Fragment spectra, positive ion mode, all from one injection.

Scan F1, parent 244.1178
198.113:999[C10H16NO3+ loss of CH2O2] 138.092:376[C8H12NO+ loss of C3H6O4] 226.107:276[C11H16NO4+ loss of H2O] 114.066:275 86.096:265[C5H12N+ loss of C6H6O5] 84.081:173[C5H10N+ loss of C6H8O5] 244.118:149[precursor] 184.097:148[C9H14NO3+ loss of C2H4O2] 186.113:145[C9H16NO3+ loss of C2H2O2] 121.065:135[C8H9O+ loss of C3H9NO4]
Annotation: C11H18NO5+; most likely C11H17NO5 as [M+H]+. No structure assigned. RT = 1.2 min.
Structure candidates for C11H17NO5 [M+H]+, most likely first: 0.11 CC(C)C(NC(=O)CC=CCC(=O)O)C(=O)O (in silico); 0.89 other

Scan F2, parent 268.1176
176.107:999[C11H14NO+ loss of C2H4O4] 204.102:888[C12H14NO2+ loss of CH2O2 + H2O] 222.112:494[C12H16NO3+ loss of CH2O2] 192.102:481[C11H14NO2+ loss of C2H4O3] 180.102:200[C10H14NO2+ loss of C3H4O3] 134.097:193[C9H12N+ loss of C4H6O5] 162.091:148[C10H12NO+ loss of C3H6O4] 101.060:124[C5H9O2+ loss of C8H9NO3] 205.105:124 240.123:110[C12H18NO4+ loss of CO]
Annotation: The ion is C13H18NO5+. RT = 1.3 min

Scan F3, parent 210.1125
140.034:999[C6H6NO3+ loss of C5H10] 210.113:504[precursor] 192.102:449[C11H14NO2+ loss of H2O] 194.045:226 164.107:143[C10H14NO+ loss of CH2O2] 146.097:104[C10H12N+ loss of CH2O2 + H2O] 71.086:101[C5H11+ loss of C6H5NO3] 87.044:62[C4H7O2+ loss of C7H9NO] 193.106:59 110.060:55[C6H8NO+ loss of C5H8O2]
Annotation: The ion is C11H16NO3+. RT = 1.3 min

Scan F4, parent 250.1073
204.102:999[C12H14NO2+ loss of CH2O2] 176.107:893[C11H14NO+ loss of C2H2O3] 134.097:524[C9H12N+ loss of C4H4O4] 250.107:282[precursor] 158.096:231[C11H12N+ loss of C2H4O4] 205.106:148 222.112:118[C12H16NO3+ loss of CO] 101.060:107[C5H9O2+ loss of C8H7NO2] 138.053:102 177.110:96
Annotation: The ion is C13H16NO4+. RT = 1.3 min

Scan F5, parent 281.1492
72.081:999[C4H10N+ valine immonium] 182.081:160[C9H12NO3+ from *NC(Cc1ccc(O)cc1)C(=O)O] 136.076:86[C8H10NO+ tyrosine immonium] 281.149:84[precursor] 55.055:57[C4H7+] 165.055:55[C9H9O3+ from *C(Cc1ccc(O)cc1)C(=O)O]
Annotation: Level 2: Val-Tyr | C14H20N2O4 | [M+H]+ | CC(C)C(N)C(=O)NC(Cc1ccc(O)cc1)C(=O)O. RT = 1.3 min

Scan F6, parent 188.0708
146.060:999[C9H8NO+ loss of C2H2O] 188.070:328[precursor] 144.081:252[C10H10N+ loss of CO2] 118.065:233[C8H8N+ loss of C3H2O2] 86.096:188 100.076:184 147.063:146 142.032:123 121.966:121 101.060:100
Annotation: The ion is C11H10NO2+. May be an in-source fragment. RT = 1.3 min

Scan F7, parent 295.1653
295.165:999[precursor] 120.081:598[C8H10N+ loss of C7H13NO4] 86.096:329[C5H12N+] 166.086:324[C9H12NO2+ loss of C6H11NO2] 142.050:281[C6H8NO3+ loss of C9H15NO] 231.113:260[C13H15N2O2+ loss of C2H8O2] 101.060:260[C5H9O2+ loss of C10H14N2O2] 177.103:237[C10H13N2O+ loss of C5H10O3] 84.044:232[C4H6NO+] 70.065:198[C4H8N+]
Annotation: C15H23N2O4+; most likely C15H22N2O4 as [M+H]+. No structure assigned. RT = 1.3 min

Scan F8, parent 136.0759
91.054:999[C7H7+ loss of CH3NO] 136.076:859[precursor] 119.049:565[C8H7O+ loss of NH3] 121.065:131 128.951:79 55.935:78 118.065:74[C8H8N+ loss of H2O] 120.052:52 81.070:52[C6H9+ loss of C2HNO] 92.058:46
Annotation: The ion is C8H10NO+. RT = 1.3 min

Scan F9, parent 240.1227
240.123:999[precursor] 140.071:481[C7H10NO2+ loss of C5H8O2] 101.060:180[C5H9O2+ loss of C7H9NO2] 55.055:119[C4H7+ loss of C8H11NO4] 141.074:37 89.060:37[C4H9O2+ loss of C8H9NO2] 83.049:36[C5H7O+ loss of C7H11NO3] 141.016:25 176.107:22[C11H14NO+ loss of CH2O2 + H2O] 84.081:21[C5H10N+ loss of C7H8O4]
Annotation: The ion is C12H18NO4+. RT = 1.3 min

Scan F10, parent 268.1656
95.060:999[C5H7N2+ loss of C8H15NO3] 268.166:799[precursor] 112.087:339[C5H10N3+ loss of C8H12O3] 136.076:188[C8H10NO+ loss of C5H12N2O2] 250.155:159[C13H20N3O2+ loss of H2O] 70.065:144[C4H8N+ loss of C9H14N2O3] 196.097:112[C10H14NO3+ loss of C3H8N2] 176.107:109[C11H14NO+ loss of C2H8N2O2] 222.160:107[C12H20N3O+ loss of CH2O2] 151.075:97[C9H11O2+ loss of C4H11N3O]
Annotation: C13H22N3O3+; most likely C13H21N3O3 as [M+H]+. No structure assigned. RT = 1.4 min.
Structure candidates for C13H21N3O3 [M+H]+, most likely first: 0.20 O=C(O)CCCCCCC(=O)NCCc1cnc[nH]1 (in silico); 0.03 2-(heptanoylamino)-3-(1H-imidazol-5-yl)propanoic acid, CCCCCCC(=O)NC(Cc1cnc[nH]1)C(=O)O (in silico); 0.77 other

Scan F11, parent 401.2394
187.108:999[C8H15N2O3+] 70.065:530[C4H8N+] 187.144:205[C9H19N2O2+] 86.096:99[C5H12N+] 188.112:99 110.071:81[C5H8N3+] 101.071:67[C4H9N2O+] 72.081:57[C4H10N+] 209.140:47[C10H17N4O+ loss of C8H16O5] 237.135:42[C11H17N4O2+ loss of C7H16O4]
Annotation: C18H33N4O6+; most likely C18H32N4O6 as [M+H]+. No structure assigned. RT = 1.4 min.
Structure candidates for C18H32N4O6 [M+H]+, most likely first: 0.08 CCC(C)C(NC(=O)C(N)C(C)O)C(=O)N1CCCC1C(=O)NC(C)C(=O)O (in silico); 0.06 CC(C)CC(NC(=O)C(N)C(C)O)C(=O)N1CCCC1C(=O)NC(C)C(=O)O (in silico); 0.86 other

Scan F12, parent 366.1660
142.050:999[C6H8NO3+] 136.076:469[C8H10NO+] 86.096:439[C5H12N+] 114.055:363[C5H8NO2+] 249.160:231[C14H21N2O2+ loss of C3H3NO4] 366.166:208[precursor] 84.044:160[C4H6NO+] 170.045:139[C7H8NO4+ loss of C10H16N2O2] 320.160:123[C16H22N3O4+ loss of CH2O2] 303.134:103[C16H19N2O4+ loss of CH5NO2]
Annotation: C17H24N3O6+; most likely C17H23N3O6 as [M+H]+. No structure assigned. RT = 1.4 min

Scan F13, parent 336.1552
276.134:999[C14H18N3O3+ loss of C2H4O2] 258.123:437[C14H16N3O2+ loss of C2H6O3] 318.145:282[C16H20N3O4+ loss of H2O] 336.155:207[precursor] 246.123:207[C13H16N3O2+ loss of C3H6O3] 300.134:197[C16H18N3O3+ loss of 2 H2O] 277.138:149 282.123:75[C16H16N3O2+ loss of 3 H2O] 272.139:75[C15H18N3O2+ loss of CH2O2 + H2O] 259.127:66
Annotation: C16H22N3O5+; most likely C16H21N3O5 as [M+H]+. No structure assigned. RT = 1.4 min

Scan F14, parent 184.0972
138.092:999[C8H12NO+ loss of CH2O2] 166.086:336[C9H12NO2+ loss of H2O] 84.960:114 139.095:91 113.964:59 117.980:45
Annotation: The ion is C9H14NO3+. RT = 1.4 min

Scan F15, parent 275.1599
86.096:999[C5H12N+ loss of C7H11NO5] 162.076:602[C6H12NO4+ loss of C6H11NO] 144.066:291[C6H10NO3+ loss of C6H13NO2] 188.071:130 275.160:130[precursor] 84.044:127[C4H6NO+ loss of C8H17NO4] 132.081:105[C9H10N+ loss of C3H13NO5] 258.124:99 136.076:85[C8H10NO+ loss of C4H13NO4] 123.044:73[C7H7O2+ loss of C5H16N2O3]
Annotation: C12H23N2O5+; most likely C12H22N2O5 as [M+H]+. No structure assigned. Class: Carboxylic acids and derivatives. RT = 1.4 min

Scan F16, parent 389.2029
389.203:999[precursor] 149.023:238[C8H5O3+] 86.096:170[C5H12N+] 173.092:69[C7H13N2O3+] 189.124:56[C8H17N2O3+] 201.087:55[C8H13N2O4+ loss of C8H16N2O3] 146.092:52[C5H12N3O2+] 72.081:42[C4H10N+] 71.086:41[C5H11+] 129.102:39[C6H13N2O+]
Annotation: C16H29N4O7+; most likely C16H28N4O7 as [M+H]+. No structure assigned. RT = 1.4 min

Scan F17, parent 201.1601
145.134:999[C7H17N2O+ loss of C3H4O] 86.096:756[C5H12N+ loss of C5H9NO2] 128.107:597[C7H14NO+ loss of C3H7NO] 201.160:324[precursor] 159.149:300[C8H19N2O+ loss of C2H2O] 142.123:272[C8H16NO+ loss of C2H5NO] 131.974:241 159.969:122 183.059:86 115.979:74
Annotation: [M+H]+ of C10H20N2O2; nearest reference CCC(=O)NCCCCCNC(C)=O, or a close isomer. RT = 1.4 min

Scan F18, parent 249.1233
231.113:999[C13H15N2O2+ loss of H2O] 249.123:620[precursor] 120.081:492[C8H10N+ loss of C5H7NO3] 104.053:253 102.055:179[C4H8NO2+ loss of C9H9NO] 232.116:131 56.050:126[C3H6N+ loss of C10H11NO3] 131.061:107[C8H7N2+ loss of C5H10O3] 186.113:96 150.059:90
Annotation: Tentative composition C13H17N2O3+. RT = 1.5 min.
Structure candidates for C13H16N2O3 [M+H]+, most likely first: 0.19 5-benzyl-3-(2-hydroxypropyl)imidazolidine-2,4-dione, CC(O)CN1C(=O)NC(Cc2ccccc2)C1=O; 0.04 CCN1C(=O)C2OC3(C)C=C(C)C=NC3C2C1=O; 0.77 other

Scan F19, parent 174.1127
156.102:999[C8H14NO2+ loss of H2O] 114.091:525[C6H12NO+ loss of C2H4O2] 146.060:265 157.105:90 125.003:87 106.992:79 69.070:75[C5H9+ loss of C3H7NO3] 174.113:74[precursor] 95.086:74[C7H11+ loss of CH5NO3] 97.065:57[C6H9O+ loss of C2H7NO2]
Annotation: The ion is C8H16NO3+. RT = 1.5 min

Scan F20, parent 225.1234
161.107:999[C10H13N2+ loss of CH2O2 + H2O] 134.097:950[C9H12N+ loss of C2H5NO3] 225.123:171[precursor] 197.129:165[C10H17N2O2+ loss of CO] 84.081:152[C5H10N+ loss of C6H7NO3] 162.111:111 130.086:97[C6H12NO2+ loss of C5H5NO] 125.107:85[C7H13N2+ loss of C4H4O3] 135.100:76 179.118:74[C10H15N2O+ loss of CH2O2]
Annotation: The ion is C11H17N2O3+. Class: Carboxylic acids and derivatives. RT = 1.5 min

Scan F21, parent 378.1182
378.118:999[precursor] 120.081:126[C8H10N+] 72.081:104[C4H10N+] 70.065:81[C4H8N+] 360.108:75[C18H18NO7+ loss of H2O] 86.096:69[C5H12N+] 219.149:54 319.105:49[C16H17NO6+•] 84.081:46[C5H10N+] 91.892:43
Annotation: Level 4: C18H20NO8+. RT = 1.5 min

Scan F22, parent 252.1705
123.092:999[C7H11N2+ loss of C6H11NO2] 130.086:291[C6H12NO2+ loss of C7H10N2] 252.170:208[precursor] 234.160:202[C13H20N3O+ loss of H2O] 135.092:154[C8H11N2+ loss of C5H11NO2] 84.081:138[C5H10N+ loss of C8H12N2O2] 112.076:132[C6H10NO+ loss of C7H12N2O] 206.118:102[C12H16NO2+ loss of CH6N2] 136.048:100 101.060:88[C5H9O2+ loss of C8H13N3]
Annotation: The ion is C13H22N3O2+. RT = 1.5 min

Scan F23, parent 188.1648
188.165:999[precursor] 101.060:373[C5H9O2+ loss of C5H13N] 100.076:219[C5H10NO+ loss of C5H12O] 88.112:197[C5H14N+ loss of C5H8O2] 55.055:112[C4H7+ loss of C6H15NO2] 170.154:73[C10H20NO+ loss of H2O] 137.060:71 173.081:69 83.049:57[C5H7O+ loss of C5H15NO] 71.086:43[C5H11+ loss of C5H11NO2]
Annotation: C10H22NO2+; most likely C10H21NO2 as [M+H]+. No structure assigned. RT = 1.5 min.
Structure candidates for C10H21NO2 [M+H]+, most likely first: 0.06 5-(3-methylbutylamino)pentanoic acid, CC(C)CCNCCCCC(=O)O; 0.04 5-(pentylamino)pentanoic acid, CCCCCNCCCCC(=O)O; 0.90 other

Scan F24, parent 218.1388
148.097:999[C6H14NO3+ loss of C4H6O] 172.133:853[C9H18NO2+ loss of CH2O2] 114.091:645[C6H12NO+ loss of C4H8O3] 85.065:579[C5H9O+ loss of C5H11NO3] 84.081:573[C5H10N+ loss of C5H10O4] 102.091:520[C5H12NO+ loss of C5H8O3] 134.045:509[C4H8NO4+ loss of C6H12] 218.139:257[precursor] 88.039:214[C3H6NO2+ loss of C7H14O2] 90.055:185[C3H8NO2+ loss of C7H12O2]
Annotation: The ion is C10H20NO4+. RT = 1.5 min

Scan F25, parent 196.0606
136.040:999[C7H6NO2+ loss of C2H4O2] 154.050:884[C7H8NO3+ loss of C2H2O] 196.061:433[precursor] 89.060:364 150.055:310[C8H8NO2+ loss of CH2O2] 178.050:226[C9H8NO3+ loss of H2O] 136.076:187 167.081:179 110.060:159[C6H8NO+ loss of C3H2O3] 131.951:151
Annotation: C9H10NO4+; most likely C9H9NO4 as [M+H]+. No structure assigned. RT = 1.5 min

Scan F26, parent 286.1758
70.065:999[C4H8N+] 127.087:564[C6H11N2O+ loss of C7H13NO3] 86.097:335[C5H12N+] 155.081:320[C7H11N2O2+ loss of C6H13NO2] 286.176:303[precursor] 129.102:165[C6H13N2O+ loss of C7H11NO3] 84.081:156[C5H10N+] 235.060:142 207.065:136 72.081:132[C4H10N+]
Annotation: C13H24N3O4+; most likely C13H23N3O4 as [M+H]+. No structure assigned. RT = 1.5 min.
Structure candidates for C13H23N3O4 [M+H]+, most likely first: 0.15 Gly-Pro-Ile, CCC(C)C(NC(=O)C1CCCN1C(=O)CN)C(=O)O; 0.10 Gly-Pro-Leu, CC(C)CC(NC(=O)C1CCCN1C(=O)CN)C(=O)O; 0.75 other

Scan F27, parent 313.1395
236.092:999[C12H14NO4+ loss of C2H7NO2] 260.092:759[C14H14NO4+ loss of 2 H2O + NH3] 278.102:614[C14H16NO5+ loss of H2O + NH3] 208.097:402[C11H14NO3+ loss of C3H7NO3] 241.154:387[C12H21N2O3+ loss of C2O3] 235.108:287[C12H15N2O3+ loss of C2H6O3] 195.150:284[C11H19N2O+ loss of C3H2O5] 192.102:229[C11H14NO2+ loss of C3H7NO4] 218.081:219[C12H12NO3+ loss of C2H9NO3] 253.118:181[C12H17N2O4+ loss of C2H4O2]
Annotation: C14H21N2O6+; most likely C14H20N2O6 as [M+H]+. No structure assigned. RT = 1.5 min

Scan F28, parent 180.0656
120.081:999 108.044:812[C6H6NO+ loss of C3H4O2] 152.071:377[C8H10NO2+ loss of CO] 134.060:319[C8H8NO+ loss of CH2O2] 111.968:179 106.065:143[C7H8N+ loss of C2H2O3] 121.084:106 180.066:72[precursor] 80.050:58[C5H6N+ loss of C4H4O3] 139.963:58
Annotation: The ion is C9H10NO3+. RT = 1.6 min.
Structure candidates, most likely first: 0.12 2-[2-formyl-5-(hydroxymethyl)pyrrol-1-yl]propanoic acid, CC(C(=O)O)n1c(C=O)ccc1CO as [M+H-H2O]+ (in silico); 0.08 CC1C(=O)OCc2ccc(C=O)n21 as [M+H]+; 0.80 other

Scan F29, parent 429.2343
215.139:999[C10H19N2O3+] 70.065:678[C4H8N+] 72.081:210[C4H10N+] 187.108:127[C8H15N2O3+] 216.143:91 86.096:47[C5H12N+] 169.097:41[C8H13N2O2+]
Annotation: C19H33N4O7+; most likely C19H32N4O7 as [M+H]+. No structure assigned. RT = 1.6 min.
Structure candidates for C19H32N4O7 [M+H]+, most likely first: 0.22 CC(C)C(N)C(=O)NC(CC(=O)O)C(=O)N1CCCC1C(=O)NC(C(=O)O)C(C)C (in silico); 0.78 other

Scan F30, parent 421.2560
421.257:999[precursor] 70.065:801[C4H8N+] 211.155:749[C10H19N4O+] 274.187:315[C11H24N5O3+ loss of C9H9NO] 169.133:263[C9H17N2O+] 72.081:262[C4H10N+] 112.087:260[C5H10N3+] 120.081:238[C8H10N+] 257.160:197[C11H21N4O3+ loss of C9H12N2O] 60.056:182
Annotation: C20H33N6O4+; most likely C20H32N6O4 as [M+H]+. No structure assigned. Class: Polypeptides. RT = 1.6 min.
Structure candidates for C20H32N6O4 [M+H]+, most likely first: 0.49 Arg-Val-Phe, CC(C)C(NC(=O)C(N)CCCN=C(N)N)C(=O)NC(Cc1ccccc1)C(=O)O; 0.51 other

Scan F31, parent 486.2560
187.108:999[C8H15N2O3+] 70.065:583[C4H8N+] 245.113:273[C10H17N2O5+] 143.118:255[C7H15N2O+] 86.097:143[C5H12N+] 171.113:109[C8H15N2O2+] 84.081:94[C5H10N+] 209.092:93[C10H13N2O3+] 129.102:78[C6H13N2O+] 188.112:74
Annotation: The ion is C21H36N5O8+. RT = 1.6 min

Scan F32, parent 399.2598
187.108:999[C8H15N2O3+] 70.065:532[C4H8N+] 86.096:150[C5H12N+] 185.165:129[C10H21N2O+] 72.081:103[C4H10N+] 188.111:80 143.070:58[C7H11O3+]
Annotation: C19H35N4O5+; most likely C19H34N4O5 as [M+H]+. No structure assigned. RT = 1.6 min.
Structure candidates for C19H34N4O5 [M+H]+, most likely first: 0.06 CC(C)CC(N)C(=O)NC(C(=O)N1CCCC1C(=O)NC(C)C(=O)O)C(C)C (in silico); 0.04 CCC(C)C(N)C(=O)NC(C(=O)N1CCCC1C(=O)NC(C)C(=O)O)C(C)C (in silico); 0.04 CCC(C)C(NC(=O)C(N)C(C)C)C(=O)N1CCCC1C(=O)NC(C)C(=O)O (in silico); 0.86 other

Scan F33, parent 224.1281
224.128:999[precursor] 124.076:598[C7H10NO+ loss of C5H8O2] 101.060:177[C5H9O2+ loss of C7H9NO] 208.097:140[C11H14NO3+ loss of CH4] 155.975:133 200.973:103 55.055:77[C4H7+ loss of C8H11NO3] 177.957:68 137.965:56 156.982:51
Annotation: The ion is C12H18NO3+. RT = 1.6 min

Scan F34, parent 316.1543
316.154:999[precursor] 86.096:392[C5H12N+] 216.102:274[C13H14NO2+ loss of C5H8O2] 116.071:231[C5H10NO2+] 101.060:126[C5H9O2+] 173.129:90 285.136:88[C17H19NO3+•] 157.133:84 199.181:81 134.081:76[C5H12NO3+ loss of C13H10O]
Annotation: The ion is C18H22NO4+. RT = 1.6 min

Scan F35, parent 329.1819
329.182:999[precursor] 116.071:125[C5H10NO2+] 187.144:96[C9H19N2O2+ loss of C5H6N2O3] 74.060:58[C3H8NO+] 70.065:45[C4H8N+] 86.096:39[C5H12N+] 212.103:29[C9H14N3O3+ loss of C5H11NO2] 168.102:26[C9H14NO2+ loss of C5H11N3O3] 215.139:24[C10H19N2O3+ loss of C4H6N2O2] 229.154:24[C11H21N2O3+ loss of C3H4N2O2]
Annotation: Ion C14H25N4O5+; neutral C14H24N4O5, RDBE 5; structure open. RT = 1.7 min

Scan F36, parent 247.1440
86.096:999[C5H12N+ loss of C9H7NO2] 188.071:817[C11H10NO2+ from *C(Cc1c[nH]c2ccccc12)C(=O)O] 87.100:548 60.081:518[C3H10N+ protonated trimethylamine] 146.060:390[C9H8NO+ loss of C5H11NO] 189.074:128 132.102:117[C6H14NO2+ loss of C8H5N] 88.022:88 144.081:50[C10H10N+ loss of C4H9NO2] 247.144:48[precursor]
Annotation: [M]+ of C14H19N2O2: Hypaphorine, C[N+](C)(C)C(Cc1c[nH]c2ccccc12)C(=O)O. RT = 1.7 min.
Structure candidates for C14H19N2O2 [M]+, most likely first: 0.94 Hypaphorine, C[N+](C)(C)C(Cc1c[nH]c2ccccc12)C(=O)O; 0.06 other

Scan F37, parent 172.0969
126.091:999[C7H12NO+ loss of CH2O2] 172.097:303[precursor] 156.102:245 130.967:222 148.977:209 127.095:98 98.096:90[C6H12N+ loss of C2H2O3] 84.960:83 89.940:64 154.086:59[C8H12NO2+ loss of H2O]
Annotation: C8H14NO3+; most likely C8H13NO3 as [M+H]+. No structure assigned. RT = 1.7 min

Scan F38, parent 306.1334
306.133:999[precursor] 188.071:402[C11H10NO2+ loss of C5H10O3] 206.081:253[C11H12NO3+ loss of C5H8O2] 101.060:211[C5H9O2+] 55.055:136[C4H7+] 83.049:57[C5H7O+] 122.024:50[C6H4NO2+ loss of C10H16O3] 189.074:46 288.122:33[C16H18NO4+ loss of H2O] 59.050:28[C3H7O+]
Annotation: Tentative composition C16H20NO5+. RT = 1.7 min

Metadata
Source: Homo sapiens
Mass spectrometer: Q Exactive
Study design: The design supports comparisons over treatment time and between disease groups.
Preparation in this study: Stool extracts analysed by LC-MS/MS on a Q Exactive with data-dependent acquisition.
Run details: time: week 4; material: feces; clinical group: Crohn's disease
Data set: Untargeted Metabolomics Samples UCSD
MassIVE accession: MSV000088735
